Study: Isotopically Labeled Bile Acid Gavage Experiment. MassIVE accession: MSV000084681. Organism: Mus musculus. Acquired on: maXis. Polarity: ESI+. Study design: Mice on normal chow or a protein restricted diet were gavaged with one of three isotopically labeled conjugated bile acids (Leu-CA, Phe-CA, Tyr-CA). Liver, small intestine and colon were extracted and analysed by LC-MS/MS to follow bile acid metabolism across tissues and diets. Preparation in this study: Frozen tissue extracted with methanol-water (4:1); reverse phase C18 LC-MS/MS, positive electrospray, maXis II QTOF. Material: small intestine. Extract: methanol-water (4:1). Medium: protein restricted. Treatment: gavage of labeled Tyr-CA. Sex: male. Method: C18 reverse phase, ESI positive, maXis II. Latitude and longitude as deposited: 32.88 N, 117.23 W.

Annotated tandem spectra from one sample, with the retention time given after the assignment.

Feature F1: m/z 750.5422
picco 184.0728 int. 100 = C5H15NO4P+
picco 361.2751 int. 52 = C26H35N+•
picco 362.2752 int. 20
picco 385.2707 int. 16
picco 387.2878 int. 19 = C25H39O3+
picco 390.2728 int. 19
picco 568.5048 int. 16 = C38H66NO2+
picco 570.5237 int. 18 = C38H68NO2+
picco 609.5228 int. 37 = C41H69O3+
picco 694.5167 int. 15 = C40H73NO6P+ (loss of C3H4O)
What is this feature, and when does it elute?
The ion is C43H77NO7P+. Observed at 8.57 min.

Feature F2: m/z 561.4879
picco 95.0853 int. 46 = C7H11+
picco 97.1006 int. 50 = C7H13+
picco 109.1007 int. 42 = C8H13+
picco 133.1004 int. 46 = C10H13+
picco 147.1158 int. 46 = C11H15+
picco 149.1315 int. 39 = C11H17+
picco 161.1317 int. 46 = C12H17+
picco 245.2256 int. 100 = C18H29+
picco 263.2364 int. 99 = C18H31O+
picco 561.4869 int. 82 = C36H65O4+ (precursor)
Which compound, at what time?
The ion is C36H65O4+. Likely class: Fatty Acyls. Observed at 8.06 min.

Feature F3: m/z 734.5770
picco 184.0727 int. 13 = C9H12O4+•
picco 264.2683 int. 17 = C18H34N+
picco 282.2787 int. 53 = C18H36NO+
picco 283.2818 int. 11
picco 300.2896 int. 19 = C18H38NO2+
picco 536.5034 int. 19 = C34H66NO3+
picco 554.5140 int. 100 = C34H68NO4+
picco 555.5169 int. 40
picco 572.5242 int. 46 = C34H70NO5+
picco 573.5276 int. 17
Annotation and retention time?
Likely formula C40H79NO10 ([M+H]+, ion C40H80NO10+). Observed at 9.30 min.

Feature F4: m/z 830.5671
picco 146.9815 int. 65 = C2H5NaO4P+
picco 184.0722 int. 83
picco 226.9505 int. 16
picco 625.5167 int. 16
picco 647.5016 int. 100 = C43H67O4+
picco 648.5048 int. 41
picco 649.5099 int. 13
picco 771.4924 int. 58 = C43H73NaO8P+ (loss of C3H9N)
picco 772.4974 int. 25
picco 830.5673 int. 92 = C46H82NNaO8P+ (precursor)
What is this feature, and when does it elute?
Lipid PC 38:5 (C46H82NO8P, [M+Na]+); chains and positions are not fixed. Observed at 9.56 min.

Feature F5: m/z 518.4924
picco 90.9772 int. 8
picco 123.0409 int. 7
picco 158.9628 int. 12
picco 165.0517 int. 8
picco 173.0178 int. 7
picco 226.9518 int. 9
picco 250.2512 int. 13 = C17H32N+
picco 262.2527 int. 100 = C18H32N+
picco 263.2509 int. 13
picco 280.2602 int. 12
Annotation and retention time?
The ion is C34H64NO2+. Observed at 10.29 min.

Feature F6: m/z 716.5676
picco 184.0727 int. 9
picco 252.2686 int. 21 = C17H34N+
picco 264.2681 int. 100 = C18H34N+
picco 265.2708 int. 21
picco 282.2783 int. 11 = C18H36NO+
picco 506.4956 int. 8
picco 518.4924 int. 27 = C34H64NO2+
picco 519.4975 int. 9
picco 536.5040 int. 14 = C34H66NO3+
picco 698.5551 int. 7 = C40H76NO8+ (loss of H2O)
What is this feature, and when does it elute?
Likely formula C40H77NO9 ([M+H]+, ion C40H78NO9+). Observed at 9.66 min.

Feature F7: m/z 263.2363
picco 81.0699 int. 61 = C6H9+
picco 95.0855 int. 100 = C7H11+
picco 107.0846 int. 43 = C8H11+
picco 109.1021 int. 54
picco 121.1007 int. 45 = C9H13+
picco 123.1169 int. 51 = C9H15+
picco 133.0999 int. 61 = C10H13+
picco 147.1155 int. 39 = C11H15+
picco 245.2252 int. 47 = C18H29+ (loss of H2O)
picco 263.2342 int. 39 = C18H31O+ (precursor)
What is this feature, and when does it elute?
The ion is C18H31O+. Possibly formed in the source. Observed at 8.05 min.

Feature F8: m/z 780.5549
picco 146.9814 int. 13
picco 184.0728 int. 100 = C5H15NO4P+
picco 185.0758 int. 5
picco 599.5005 int. 5 = C39H67O4+
picco 666.4871 int. 4
picco 723.4931 int. 7 = C41H72O8P+ (loss of C3H7N)
picco 780.5532 int. 7 = C44H79NO8P+ (precursor)
Which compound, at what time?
Lipid PC 36:5 (C44H78NO8P, [M+H]+); chains and positions are not fixed. Observed at 8.28 min.
